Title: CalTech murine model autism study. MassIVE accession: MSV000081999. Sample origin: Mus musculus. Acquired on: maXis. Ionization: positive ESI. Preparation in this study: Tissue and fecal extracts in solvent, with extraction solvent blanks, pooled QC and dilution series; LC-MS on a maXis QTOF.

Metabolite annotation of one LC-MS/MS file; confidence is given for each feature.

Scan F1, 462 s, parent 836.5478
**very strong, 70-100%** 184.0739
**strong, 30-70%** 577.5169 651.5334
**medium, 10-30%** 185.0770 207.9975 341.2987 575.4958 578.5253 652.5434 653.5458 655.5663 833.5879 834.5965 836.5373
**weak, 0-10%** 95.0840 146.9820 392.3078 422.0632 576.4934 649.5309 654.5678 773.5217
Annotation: Ion C46H79NO10P+, likely [M+H]+ of C46H78NO10P; structure open. Likely class: Glycerophospholipids.
Assigned peaks: 184.0739 C5H15NO4P+; 577.5169 C37H69O4+; 649.5309 C40H74O4P+; 652.5434 C39H75NO4P+; 655.5663 C43H75O4+; 836.5373 C46H79NO10P+ precursor

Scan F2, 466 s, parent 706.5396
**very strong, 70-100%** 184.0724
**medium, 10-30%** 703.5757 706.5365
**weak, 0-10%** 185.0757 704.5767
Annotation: phosphatidylcholine; PC 30:0; C38H76NO8P; [M+H]+.
Assigned peaks: 184.0724 C5H15NO4P+; 706.5365 C38H77NO8P+ precursor

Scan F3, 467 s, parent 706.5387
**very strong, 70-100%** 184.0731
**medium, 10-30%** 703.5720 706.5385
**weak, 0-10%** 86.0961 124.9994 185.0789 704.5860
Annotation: Fragments are those of a phosphatidylcholine. Mass fits PC 30:0, C38H76NO8P, as [M+H]+.
Assigned peaks: 124.9994 C2H6O4P+; 184.0731 C5H15NO4P+; 706.5385 C38H77NO8P+ precursor

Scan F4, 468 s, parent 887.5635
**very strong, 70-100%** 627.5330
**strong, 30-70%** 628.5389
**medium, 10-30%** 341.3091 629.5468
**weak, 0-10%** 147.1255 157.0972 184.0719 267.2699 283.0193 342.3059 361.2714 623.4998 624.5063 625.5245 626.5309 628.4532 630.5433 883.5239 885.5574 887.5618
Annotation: Ion C47H84O13P+, likely [M+H]+ of C47H83O13P; structure open.
Assigned peaks: 283.0193 C8H12O9P+; 627.5330 C41H71O4+; 629.5468 C41H73O4+

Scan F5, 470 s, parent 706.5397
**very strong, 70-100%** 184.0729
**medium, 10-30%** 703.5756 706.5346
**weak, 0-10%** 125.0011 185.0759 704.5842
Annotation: Lipid: PC 30:0 (C38H76NO8P, [M+H]+).
Assigned peaks: 184.0729 C5H15NO4P+; 706.5346 C38H77NO8P+ precursor

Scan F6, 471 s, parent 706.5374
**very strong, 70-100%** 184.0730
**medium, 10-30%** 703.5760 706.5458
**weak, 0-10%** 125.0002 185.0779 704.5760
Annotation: Fragments are those of a phosphatidylcholine. Mass fits PC 30:0, C38H76NO8P, as [M+H]+.
Assigned peaks: 125.0002 C2H6O4P+; 184.0730 C5H15NO4P+; 706.5458 C38H77NO8P+ precursor

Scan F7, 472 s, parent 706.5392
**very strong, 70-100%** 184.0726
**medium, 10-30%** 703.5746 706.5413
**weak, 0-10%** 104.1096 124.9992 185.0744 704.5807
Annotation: [M+H]+ of PC 30:0, C38H76NO8P (rule-based lipid annotation). Sum composition; the individual chains are not resolved.
Assigned peaks: 124.9992 C2H6O4P+; 184.0726 C5H15NO4P+; 706.5413 C38H77NO8P+ precursor

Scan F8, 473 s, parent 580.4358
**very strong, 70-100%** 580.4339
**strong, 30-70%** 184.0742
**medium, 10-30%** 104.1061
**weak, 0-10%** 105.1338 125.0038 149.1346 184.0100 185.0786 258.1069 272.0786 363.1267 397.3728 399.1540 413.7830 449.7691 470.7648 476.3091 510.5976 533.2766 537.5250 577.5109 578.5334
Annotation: Lipid: LPC 22:0 (C30H62NO7P, [M+H]+). Branching and the place of the chain on the backbone are not determined.
Assigned peaks: 104.1061 C5H14NO+; 580.4339 C30H63NO7P+ precursor
